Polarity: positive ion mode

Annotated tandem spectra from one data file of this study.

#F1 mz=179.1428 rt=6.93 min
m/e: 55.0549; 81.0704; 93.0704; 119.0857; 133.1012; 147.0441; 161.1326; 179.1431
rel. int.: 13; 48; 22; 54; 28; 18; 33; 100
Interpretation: The ion is C12H19O+. (p = 1.00).
Fragment ions: 55.0549 C4H7+ (loss of C8H12O); 81.0704 C6H9+ (loss of C6H10O); 93.0704 C7H9+ (loss of C5H10O); 119.0857 C9H11+ (loss of C3H8O); 133.1012 C10H13+ (loss of C2H6O); 161.1326 C12H17+ (loss of H2O); 179.1431 C12H19O+ (precursor)
Candidates for C12H18O [M+H]+, with the chance of each: 2-cyclohex-2-en-1-ylcyclohexan-1-one, O=C1CCCCC1C1C=CCCC1, p=0.15; other, p=0.85

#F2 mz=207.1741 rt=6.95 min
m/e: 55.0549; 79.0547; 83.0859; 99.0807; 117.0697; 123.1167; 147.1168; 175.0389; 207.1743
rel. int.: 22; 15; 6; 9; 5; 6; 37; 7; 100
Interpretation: The ion is C14H23O+. (p = 0.98).
Fragment ions: 55.0549 C4H7+ (loss of C10H16O); 79.0547 C6H7+ (loss of C8H16O); 83.0859 C6H11+ (loss of C8H12O); 99.0807 C6H11O+ (loss of C8H12); 123.1167 C9H15+ (loss of C5H8O); 147.1168 C11H15+ (loss of C3H8O); 207.1743 C14H23O+ (precursor)

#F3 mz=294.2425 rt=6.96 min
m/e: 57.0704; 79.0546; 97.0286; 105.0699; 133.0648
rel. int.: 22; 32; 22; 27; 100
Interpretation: The ion is C18H32NO2+. (p = 0.91).
Fragment ions: 57.0704 C4H9+; 79.0546 C6H7+; 97.0286 C5H5O2+ (loss of C13H27N); 105.0699 C8H9+ (loss of C10H23NO2); 133.0648 C9H9O+ (loss of C9H23NO)

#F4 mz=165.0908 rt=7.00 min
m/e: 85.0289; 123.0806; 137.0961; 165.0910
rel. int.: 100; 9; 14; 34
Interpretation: The ion is C10H13O2+. (p = 0.93).
Fragment ions: 85.0289 C4H5O2+ (loss of C6H8); 123.0806 C8H11O+ (loss of C2H2O); 137.0961 C9H13O+ (loss of CO); 165.0910 C10H13O2+ (precursor)
Candidates for C10H12O2 [M+H]+, with the chance of each: 2,7-dimethyl-6,7-dihydro-5H-cyclopenta[b]pyran-4-one, Cc1cc(=O)c2c(o1)C(C)CC2, p=0.18; 2-methyl-5,6,7,8-tetrahydrochromen-4-one, Cc1cc(=O)c2c(o1)CCCC2, p=0.08; 5-ethenylocta-5,7-diene-2,4-dione, C=CC=C(C=C)C(=O)CC(C)=O, p=0.08; [(2E,4E)-hexa-2,4-dienyl] but-2-ynoate, CC#CC(=O)OCC=CC=CC, p=0.05; other, p=0.61

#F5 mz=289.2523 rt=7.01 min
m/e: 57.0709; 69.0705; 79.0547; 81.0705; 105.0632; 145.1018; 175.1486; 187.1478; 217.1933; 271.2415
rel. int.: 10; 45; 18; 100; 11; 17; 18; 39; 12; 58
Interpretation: The ion is C20H33O+. (p = 0.94).
Fragment ions: 57.0709 C4H9+; 69.0705 C5H9+; 79.0547 C6H7+; 81.0705 C6H9+; 145.1018 C11H13+ (loss of C9H20O); 175.1486 C13H19+ (loss of C7H14O); 187.1478 C14H19+ (loss of C6H14O); 271.2415 C20H31+ (loss of H2O)
Candidates for C20H32O [M+H]+, with the chance of each: Isopimara-7,15-dien-3beta-ol, C=CC1(C)CCC2C(=CCC3C(C)(C)C(O)CCC23C)C1, p=0.25; C=C1CCC2C1C1C(C(C)CC=CC(C)(C)O)CCC21C, p=0.03; other, p=0.72

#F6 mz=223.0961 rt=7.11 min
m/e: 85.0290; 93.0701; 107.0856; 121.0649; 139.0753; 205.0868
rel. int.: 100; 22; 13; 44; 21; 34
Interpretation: The ion is C12H15O4+. (p = 0.97).
Fragment ions: 85.0290 C4H5O2+ (loss of C8H10O2); 93.0701 C7H9+ (loss of C5H6O4); 107.0856 C8H11+ (loss of C4H4O4); 121.0649 C8H9O+ (loss of C4H6O3); 139.0753 C8H11O2+ (loss of C4H4O2); 205.0868 C12H13O3+ (loss of H2O)

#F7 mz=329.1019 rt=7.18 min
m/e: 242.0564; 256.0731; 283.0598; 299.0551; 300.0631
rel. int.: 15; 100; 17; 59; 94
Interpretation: The ion is C18H17O6+. (p = 0.93).
Fragment ions: 256.0731 C15H12O4+•; 283.0598 C16H11O5+ (loss of C2H6O); 299.0551 C16H11O6+ (loss of C2H6); 300.0631 C16H12O6+•

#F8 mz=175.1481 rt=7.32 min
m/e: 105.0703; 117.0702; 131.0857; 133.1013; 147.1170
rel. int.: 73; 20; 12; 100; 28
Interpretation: The ion is C13H19+. (p = 1.00).
Fragment ions: 105.0703 C8H9+ (loss of C5H10); 117.0702 C9H9+ (loss of C4H10); 131.0857 C10H11+ (loss of C3H8); 133.1013 C10H13+ (loss of C3H6); 147.1170 C11H15+ (loss of C2H4)

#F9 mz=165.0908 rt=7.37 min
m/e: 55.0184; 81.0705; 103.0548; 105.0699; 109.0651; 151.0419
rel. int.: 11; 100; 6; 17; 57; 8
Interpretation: The ion is C10H13O2+. (p = 0.92).
Fragment ions: 55.0184 C3H3O+ (loss of C7H10O); 81.0705 C6H9+ (loss of C4H4O2); 103.0548 C8H7+ (loss of C2H6O2); 105.0699 C8H9+ (loss of C2H4O2); 109.0651 C7H9O+ (loss of C3H4O)
Candidates for C10H12O2 [M+H]+, with the chance of each: prop-2-ynyl (1S,4R)-4-methylcyclopent-2-ene-1-carboxylate, C#CCOC(=O)C1C=CC(C)C1, p=0.08; 4,7-dimethyl-4a,5-dihydro-4H-cyclopenta[c]pyran-3-one, CC1=CCC2C1=COC(=O)C2C, p=0.04; cyclohepta-1,3,5-trien-1-yl propanoate, CCC(=O)OC1=CC=CC=CC1, p=0.04; other, p=0.84

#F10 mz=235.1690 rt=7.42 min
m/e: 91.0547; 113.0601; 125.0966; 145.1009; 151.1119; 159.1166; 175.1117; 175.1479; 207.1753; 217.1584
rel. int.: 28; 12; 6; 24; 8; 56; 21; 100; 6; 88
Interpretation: The ion is C15H23O2+. (p = 0.99).
Fragment ions: 91.0547 C7H7+ (loss of C8H16O2); 113.0601 C6H9O2+ (loss of C9H14); 125.0966 C8H13O+ (loss of C7H10O); 145.1009 C11H13+ (loss of C4H10O2); 151.1119 C10H15O+ (loss of C5H8O); 159.1166 C12H15+ (loss of C3H8O2); 175.1117 C12H15O+ (loss of C3H8O); 175.1479 C13H19+ (loss of C2H4O2); 207.1753 C14H23O+ (loss of CO); 217.1584 C15H21O+ (loss of H2O)
Candidates for C15H22O2 [M+H]+, with the chance of each: Curcumenone, CC(=O)CCC1C2CC(=C(C)C)C(=O)CC12C, p=0.26; Debilon, CC1CC(=O)C=C2C(O)CC3C(C3(C)C)C21C, p=0.04; other, p=0.70

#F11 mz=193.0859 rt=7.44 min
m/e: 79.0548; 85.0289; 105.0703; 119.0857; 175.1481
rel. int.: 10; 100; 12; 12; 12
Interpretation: The ion is C11H13O3+. (p = 0.98).
Fragment ions: 79.0548 C6H7+ (loss of C5H6O3); 85.0289 C4H5O2+ (loss of C7H8O); 105.0703 C8H9+ (loss of C3H4O3); 119.0857 C9H11+ (loss of C2H2O3)
Candidates for C11H12O3 [M+H]+, with the chance of each: CC(=O)OC1C(=O)C2C3C=CC(C3)C12, p=0.09; 6-methyl-3-pent-4-ynylpyran-2,4-dione, C#CCCCC1C(=O)C=C(C)OC1=O, p=0.06; (2-methylphenyl) 3-methoxyprop-2-enoate, COC=CC(=O)Oc1ccccc1C, p=0.05; other, p=0.80

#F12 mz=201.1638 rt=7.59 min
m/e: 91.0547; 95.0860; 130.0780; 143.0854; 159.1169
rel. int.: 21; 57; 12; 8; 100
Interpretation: The ion is C15H21+. (p = 0.99).
Fragment ions: 91.0547 C7H7+ (loss of C8H14); 95.0860 C7H11+ (loss of C8H10); 130.0780 C10H10+•; 143.0854 C11H11+ (loss of C4H10); 159.1169 C12H15+ (loss of C3H6)

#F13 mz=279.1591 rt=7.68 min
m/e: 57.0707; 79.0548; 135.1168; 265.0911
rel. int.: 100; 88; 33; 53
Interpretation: The ion is C16H23O4+. (p = 0.97).
Fragment ions: 57.0707 C4H9+; 79.0548 C6H7+; 135.1168 C10H15+ (loss of C6H8O4)

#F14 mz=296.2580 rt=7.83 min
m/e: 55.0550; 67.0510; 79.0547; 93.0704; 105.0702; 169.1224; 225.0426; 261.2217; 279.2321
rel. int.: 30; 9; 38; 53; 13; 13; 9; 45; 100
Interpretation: The ion is C18H34NO2+. (p = 0.99).
Fragment ions: 55.0550 C4H7+; 79.0547 C6H7+; 93.0704 C7H9+; 105.0702 C8H9+ (loss of C10H25NO2); 169.1224 C10H17O2+ (loss of C8H17N); 261.2217 C18H29O+ (loss of H2O + NH3); 279.2321 C18H31O2+ (loss of NH3)

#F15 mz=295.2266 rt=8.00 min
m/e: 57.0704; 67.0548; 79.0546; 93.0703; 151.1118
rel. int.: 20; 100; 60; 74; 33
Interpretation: The ion is C18H31O3+. (p = 0.98).
Fragment ions: 57.0704 C4H9+; 67.0548 C5H7+; 79.0546 C6H7+; 93.0703 C7H9+; 151.1118 C10H15O+ (loss of C8H16O2)
Candidates for C18H30O3 [M+H]+, with the chance of each: etheroleic acid, CCCCC=COC=CC=CCCCCCCCC(=O)O, p=0.18; colneleic acid, CCCCCC=CC=COC=CCCCCCCC(=O)O, p=0.11; CCC1OC(=O)CCCCCCCC=CCC=CCC1O, p=0.03; other, p=0.68

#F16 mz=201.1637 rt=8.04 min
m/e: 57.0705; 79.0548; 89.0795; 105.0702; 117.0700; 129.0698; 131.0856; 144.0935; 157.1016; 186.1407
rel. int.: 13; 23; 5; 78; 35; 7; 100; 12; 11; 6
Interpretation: The ion is C15H21+. (p = 0.98).
Fragment ions: 57.0705 C4H9+ (loss of C11H12); 79.0548 C6H7+ (loss of C9H14); 105.0702 C8H9+ (loss of C7H12); 117.0700 C9H9+ (loss of C6H12); 129.0698 C10H9+ (loss of C5H12); 131.0856 C10H11+ (loss of C5H10); 144.0935 C11H12+•; 157.1016 C12H13+ (loss of C3H8)
Candidates for C15H20 [M+H]+, with the chance of each: alpha-Calacorene, CC1=CCC(C(C)C)c2cc(C)ccc21, p=0.20; other, p=0.80

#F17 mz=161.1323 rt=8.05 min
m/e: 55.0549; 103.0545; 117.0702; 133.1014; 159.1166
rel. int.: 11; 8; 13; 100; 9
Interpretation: The ion is C12H17+. (p = 0.98).
Fragment ions: 55.0549 C4H7+ (loss of C8H10); 103.0545 C8H7+ (loss of C4H10); 117.0702 C9H9+ (loss of C3H8); 133.1014 C10H13+ (loss of C2H4)

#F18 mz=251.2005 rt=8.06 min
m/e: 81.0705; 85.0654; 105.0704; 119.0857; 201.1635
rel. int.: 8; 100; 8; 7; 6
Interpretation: The ion is C16H27O2+. (p = 0.92).
Fragment ions: 81.0705 C6H9+ (loss of C10H18O2); 85.0654 C5H9O+ (loss of C11H18O); 105.0704 C8H9+ (loss of C8H18O2); 119.0857 C9H11+ (loss of C7H16O2); 201.1635 C15H21+ (loss of CH6O2)
Candidates for C16H26O2 [M+H]+, with the chance of each: CC1=CC(C)C2(COC3(CCCC3)OC2)C(C)C1, p=0.08; 2-[(E)-undec-2-en-5-ynoxy]oxane, CCCCCC#CCC=CCOC1CCCCO1, p=0.04; other, p=0.88

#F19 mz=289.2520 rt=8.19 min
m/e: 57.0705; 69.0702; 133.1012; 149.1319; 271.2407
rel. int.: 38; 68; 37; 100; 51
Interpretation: The ion is C20H33O+. (p = 0.99).
Fragment ions: 57.0705 C4H9+; 69.0702 C5H9+; 133.1012 C10H13+ (loss of C10H20O); 149.1319 C11H17+ (loss of C9H16O)

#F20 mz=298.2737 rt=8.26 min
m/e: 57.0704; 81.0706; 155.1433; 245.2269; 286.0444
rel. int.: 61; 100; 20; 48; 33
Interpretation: The ion is C18H36NO2+. (p = 0.94).
Fragment ions: 57.0704 C4H9+; 81.0706 C6H9+; 155.1433 C10H19O+ (loss of C8H17NO); 245.2269 C18H29+ (loss of 2 H2O + NH3)

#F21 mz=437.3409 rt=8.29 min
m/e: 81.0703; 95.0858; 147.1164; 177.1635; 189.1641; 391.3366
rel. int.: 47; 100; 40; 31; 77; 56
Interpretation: The ion is C30H45O2+. (p = 0.97).
Fragment ions: 81.0703 C6H9+; 95.0858 C7H11+; 147.1164 C11H15+; 177.1635 C13H21+; 189.1641 C14H21+; 391.3366 C29H43+ (loss of CH2O2)
Candidates for C30H48O4 [M+H-2H2O]+, with the chance of each: Maslinic acid, CC1(C)CCC2(C(=O)O)CCC3(C)C(=CCC4C5(C)CC(O)C(O)C(C)(C)C5CCC43C)C2C1, p=0.26; other, p=0.74

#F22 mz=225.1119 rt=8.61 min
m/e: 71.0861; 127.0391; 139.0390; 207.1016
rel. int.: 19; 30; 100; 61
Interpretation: The ion is C12H17O4+. (p = 0.92).
Fragment ions: 71.0861 C5H11+ (loss of C7H6O4); 127.0391 C6H7O3+ (loss of C6H10O); 139.0390 C7H7O3+ (loss of C5H10O); 207.1016 C12H15O3+ (loss of H2O)

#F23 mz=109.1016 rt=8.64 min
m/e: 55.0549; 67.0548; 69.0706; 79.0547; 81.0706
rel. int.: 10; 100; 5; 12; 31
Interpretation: The ion is C8H13+. (p = 1.00).
Fragment ions: 55.0549 C4H7+ (loss of C4H6); 67.0548 C5H7+ (loss of C3H6); 69.0706 C5H9+ (loss of C3H4); 79.0547 C6H7+ (loss of C2H6); 81.0706 C6H9+ (loss of C2H4)

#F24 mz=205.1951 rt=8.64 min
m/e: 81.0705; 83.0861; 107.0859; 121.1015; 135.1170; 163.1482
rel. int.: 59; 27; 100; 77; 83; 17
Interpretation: The ion is C15H25+. (p = 1.00).
Fragment ions: 81.0705 C6H9+ (loss of C9H16); 83.0861 C6H11+ (loss of C9H14); 107.0859 C8H11+ (loss of C7H14); 121.1015 C9H13+ (loss of C6H12); 135.1170 C10H15+ (loss of C5H10); 163.1482 C12H19+ (loss of C3H6)

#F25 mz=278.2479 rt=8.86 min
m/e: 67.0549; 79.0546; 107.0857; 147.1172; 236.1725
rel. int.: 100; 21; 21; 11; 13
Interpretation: The ion is C18H32NO+. (p = 0.92).
Fragment ions: 67.0549 C5H7+; 79.0546 C6H7+ (loss of C12H25NO); 107.0857 C8H11+ (loss of C10H21NO); 147.1172 C11H15+ (loss of C7H17NO)

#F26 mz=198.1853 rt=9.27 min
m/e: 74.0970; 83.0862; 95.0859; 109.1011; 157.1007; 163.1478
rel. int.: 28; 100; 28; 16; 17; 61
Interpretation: The ion is C12H24NO+. (p = 0.97).
Fragment ions: 74.0970 C4H12N+ (loss of C8H12O); 83.0862 C6H11+ (loss of C6H13NO); 95.0859 C7H11+ (loss of C5H13NO); 109.1011 C8H13+ (loss of C4H11NO); 163.1478 C12H19+ (loss of H2O + NH3)
Candidates for C12H25NO2 [M+H-H2O]+, with the chance of each: 12-Aminododecanoic acid, NCCCCCCCCCCCC(=O)O, p=0.10; other, p=0.90

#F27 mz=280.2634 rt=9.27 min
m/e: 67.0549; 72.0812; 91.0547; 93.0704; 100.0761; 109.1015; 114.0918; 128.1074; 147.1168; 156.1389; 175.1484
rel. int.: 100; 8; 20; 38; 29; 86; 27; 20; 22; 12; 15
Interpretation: Lipid FA 18:2 amide (C18H33NO, [M+H]+); chains and positions are not fixed. (p = 0.94).
Fragment ions: 67.0549 C5H7+; 72.0812 C4H10N+; 91.0547 C7H7+ (loss of C11H27NO); 93.0704 C7H9+ (loss of C11H25NO); 100.0761 C5H10NO+ (loss of C13H24); 109.1015 C8H13+ (loss of C10H21NO); 114.0918 C6H12NO+ (loss of C12H22); 128.1074 C7H14NO+ (loss of C11H20); 147.1168 C11H15+ (loss of C7H19NO); 156.1389 C9H18NO+ (loss of C9H16)

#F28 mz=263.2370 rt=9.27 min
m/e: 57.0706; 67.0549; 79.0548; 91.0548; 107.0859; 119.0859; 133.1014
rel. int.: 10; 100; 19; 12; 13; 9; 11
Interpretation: The ion is C18H31O+. (p = 0.92).
Fragment ions: 57.0706 C4H9+; 67.0549 C5H7+ (loss of C13H24O); 79.0548 C6H7+ (loss of C12H24O); 91.0548 C7H7+ (loss of C11H24O); 107.0859 C8H11+ (loss of C10H20O); 119.0859 C9H11+ (loss of C9H20O); 133.1014 C10H13+ (loss of C8H18O)
Candidates, with the chance of each: 6-[3]-ladderane-1-hexanol, OCCCCCCC1CCC2C(C1)C1C3CCC3C21 as [M+H]+, p=0.08; Chaulmoogric Acid, O=C(O)CCCCCCCCCCCCC1C=CCC1 as [M+H-H2O]+, p=0.04; other, p=0.88

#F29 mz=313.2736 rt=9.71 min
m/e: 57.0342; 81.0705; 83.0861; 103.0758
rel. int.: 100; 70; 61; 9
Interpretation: The ion is C19H37O3+. (p = 0.93).
Fragment ions: 57.0342 C3H5O+; 81.0705 C6H9+; 83.0861 C6H11+; 103.0758 C5H11O2+
Candidates for C19H36O3 [M+H]+, with the chance of each: 17-oxononadecanoic acid, CCC(=O)CCCCCCCCCCCCCCCC(=O)O, p=0.09; Methyl 16-oxooctadecanoate, CCC(=O)CCCCCCCCCCCCCCC(=O)OC, p=0.06; Glycidyl Palmitate, CCCCCCCCCCCCCCCC(=O)OCC1CO1, p=0.05; other, p=0.80

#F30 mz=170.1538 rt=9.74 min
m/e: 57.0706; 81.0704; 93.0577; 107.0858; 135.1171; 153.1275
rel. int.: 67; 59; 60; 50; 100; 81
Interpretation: The ion is C10H20NO+. (p = 0.99).
Fragment ions: 57.0706 C4H9+ (loss of C6H11NO); 81.0704 C6H9+ (loss of C4H11NO); 107.0858 C8H11+ (loss of C2H9NO); 135.1171 C10H15+ (loss of H2O + NH3); 153.1275 C10H17O+ (loss of NH3)

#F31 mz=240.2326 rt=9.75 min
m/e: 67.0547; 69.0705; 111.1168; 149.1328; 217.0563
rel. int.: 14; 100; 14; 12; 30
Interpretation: The ion is C15H30NO+. (p = 0.92).
Fragment ions: 67.0547 C5H7+ (loss of C10H23NO); 69.0705 C5H9+ (loss of C10H21NO); 111.1168 C8H15+ (loss of C7H15NO)

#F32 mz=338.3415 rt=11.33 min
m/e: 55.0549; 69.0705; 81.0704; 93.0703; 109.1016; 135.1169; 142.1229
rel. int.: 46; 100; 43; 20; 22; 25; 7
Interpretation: The ion is C22H44NO+. (p = 0.95).
Fragment ions: 55.0549 C4H7+; 69.0705 C5H9+; 81.0704 C6H9+; 93.0703 C7H9+; 109.1016 C8H13+; 135.1169 C10H15+; 142.1229 C8H16NO+ (loss of C14H28)
